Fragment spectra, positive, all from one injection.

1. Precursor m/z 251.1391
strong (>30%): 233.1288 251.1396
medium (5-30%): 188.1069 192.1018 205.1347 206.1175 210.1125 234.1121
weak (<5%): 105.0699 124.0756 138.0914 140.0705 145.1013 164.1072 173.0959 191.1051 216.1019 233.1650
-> Composition C13H19N2O3+; not identified further. Observed at 3.5 min.
Peak formulas, by exact mass: 124.0756 C7H10NO+ | 138.0914 C8H12NO+ | 140.0705 C7H10NO2+ | 145.1013 C11H13+ | 164.1072 C10H14NO+ (C3H5NO2 lost) | 188.1069 C12H14NO+ (CH5NO2 lost) | 192.1018 C11H14NO2+ (C2H5NO lost) | 206.1175 C12H16NO2+ (CH3NO lost) | 210.1125 C11H16NO3+ (C2H3N lost) | 216.1019 C13H14NO2+ (H2O + NH3 lost) | 233.1288 C13H17N2O2+ (H2O lost) | 234.1121 C13H16NO3+ (NH3 lost) | 251.1396 precursor

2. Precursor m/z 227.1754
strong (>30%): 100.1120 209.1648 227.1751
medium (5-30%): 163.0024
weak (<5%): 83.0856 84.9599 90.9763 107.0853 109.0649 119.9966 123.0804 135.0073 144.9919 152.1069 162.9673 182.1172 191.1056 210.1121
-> Composition C12H23N2O2+; not identified further. Observed at 3.5 min.
Peak formulas, by exact mass: 100.1120 C6H14N+ | 209.1648 C12H21N2O+ (H2O lost) | 227.1751 precursor

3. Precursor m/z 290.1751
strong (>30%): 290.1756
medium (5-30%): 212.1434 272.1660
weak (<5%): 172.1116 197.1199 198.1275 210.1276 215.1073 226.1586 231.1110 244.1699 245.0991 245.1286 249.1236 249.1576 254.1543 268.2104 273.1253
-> Composition C17H24NO3+; not identified further. Observed at 3.4 min.
Peak formulas, by exact mass: 172.1116 C12H14N+ | 197.1199 C14H15N+• | 198.1275 C14H16N+ (C3H8O3 lost) | 210.1276 C15H16N+ (C2H8O3 lost) | 212.1434 C15H18N+ (C2H6O3 lost) | 215.1073 C14H15O2+ (C3H9NO lost) | 226.1586 C16H20N+ (CH2O2 + H2O lost) | 244.1699 C16H22NO+ (CH2O2 lost) | 254.1543 C17H20NO+ (2 H2O lost) | 290.1756 precursor

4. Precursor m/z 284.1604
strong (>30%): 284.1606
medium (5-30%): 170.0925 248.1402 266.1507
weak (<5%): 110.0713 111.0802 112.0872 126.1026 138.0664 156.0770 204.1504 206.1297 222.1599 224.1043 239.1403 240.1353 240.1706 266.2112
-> Ion formula probably C13H22N3O4+. Observed at 3.6 min.
Peak formulas, by exact mass: 110.0713 C5H8N3+ | 111.0802 C7H11O+ | 112.0872 C5H10N3+ | 126.1026 C6H12N3+ | 138.0664 C6H8N3O+ | 156.0770 C6H10N3O2+ | 170.0925 C7H12N3O2+ | 204.1504 C12H18N3+ (CH4O4 lost) | 206.1297 C11H16N3O+ (C2H6O3 lost) | 222.1599 C12H20N3O+ (CH2O3 lost) | 224.1043 C12H16O4+• | 240.1353 C11H18N3O3+ (C2H4O lost) | 240.1706 C12H22N3O2+ (CO2 lost) | 248.1402 C13H18N3O2+ (2 H2O lost) | 266.1507 C13H20N3O3+ (H2O lost) | 284.1606 precursor

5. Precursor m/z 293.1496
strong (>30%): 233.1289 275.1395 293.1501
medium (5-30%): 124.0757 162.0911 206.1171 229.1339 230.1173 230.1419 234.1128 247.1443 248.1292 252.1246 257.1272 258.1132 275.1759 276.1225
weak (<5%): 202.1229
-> Composition C15H21N2O4+; not identified further. Observed at 3.5 min.
Peak formulas, by exact mass: 124.0757 C7H10NO+ | 162.0911 C10H12NO+ | 202.1229 C13H16NO+ (C2H5NO3 lost) | 206.1171 C12H16NO2+ (C3H5NO2 lost) | 229.1339 C14H17N2O+ (CH2O2 + H2O lost) | 230.1173 C14H16NO2+ (CH5NO2 lost) | 230.1419 C14H18N2O+• | 233.1289 C13H17N2O2+ (C2H4O2 lost) | 234.1128 C13H16NO3+ (C2H5NO lost) | 247.1443 C14H19N2O2+ (CH2O2 lost) | 248.1292 C14H18NO3+ (CH3NO lost) | 258.1132 C15H16NO3+ (H2O + NH3 lost) | 275.1395 C15H19N2O3+ (H2O lost) | 276.1225 C15H18NO4+ (NH3 lost) | 293.1501 precursor

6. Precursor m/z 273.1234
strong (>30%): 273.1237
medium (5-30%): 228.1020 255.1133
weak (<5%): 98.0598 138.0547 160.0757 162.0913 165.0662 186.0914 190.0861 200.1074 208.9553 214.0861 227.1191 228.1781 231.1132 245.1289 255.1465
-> Composition C15H17N2O3+; not identified further. Observed at 3.3 min.
Peak formulas, by exact mass: 98.0598 C5H8NO+ | 138.0547 C7H8NO2+ | 160.0757 C10H10NO+ | 162.0913 C10H12NO+ | 165.0662 C8H9N2O2+ | 186.0914 C12H12NO+ (C3H5NO2 lost) | 190.0861 C11H12NO2+ (C4H5NO lost) | 200.1074 C13H14NO+ (C2H3NO2 lost) | 214.0861 C13H12NO2+ (C2H5NO lost) | 228.1020 C14H14NO2+ (CH3NO lost) | 231.1132 C13H15N2O2+ (C2H2O lost) | 245.1289 C14H17N2O2+ (CO lost) | 255.1133 C15H15N2O2+ (H2O lost) | 273.1237 precursor

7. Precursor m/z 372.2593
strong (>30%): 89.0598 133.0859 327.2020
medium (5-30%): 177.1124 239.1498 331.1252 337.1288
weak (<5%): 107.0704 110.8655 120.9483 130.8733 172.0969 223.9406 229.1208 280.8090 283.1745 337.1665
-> Ion C16H38NO8+, likely [M+NH4]+ of C16H34O8; structure open. Class: Organooxygen compounds. Observed at 3.3 min.
Peak formulas, by exact mass: 89.0598 C4H9O2+ | 107.0704 C4H11O3+ | 133.0859 C6H13O3+ | 172.0969 C8H14NO3+ | 177.1124 C8H17O4+ | 239.1498 C10H23O6+ | 283.1745 C12H27O7+ (C4H11NO lost) | 327.2020 C14H31O8+ (C2H7N lost)
Structure candidates for C16H34O8 [M+NH4]+, most likely first: CCOCCOCCOCCOCCOCCOCCOCCO 0.20 | none of these 0.80

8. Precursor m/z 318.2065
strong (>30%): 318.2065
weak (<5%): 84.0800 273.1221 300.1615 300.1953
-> Composition C19H28NO3+; not identified further. Observed at 3.6 min.
Peak formulas, by exact mass: 84.0800 C5H10N+ | 300.1953 C19H26NO2+ (H2O lost) | 318.2065 precursor

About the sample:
Source given for the study: environmental samples
Acquired on: Q Exactive
Study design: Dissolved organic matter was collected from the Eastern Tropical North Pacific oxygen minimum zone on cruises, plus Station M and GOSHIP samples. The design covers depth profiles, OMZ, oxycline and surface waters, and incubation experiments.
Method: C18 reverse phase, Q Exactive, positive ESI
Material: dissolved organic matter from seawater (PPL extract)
Extract: solid phase extraction (PPL), methanol
Project: Lab ETNP 2017 and 2018
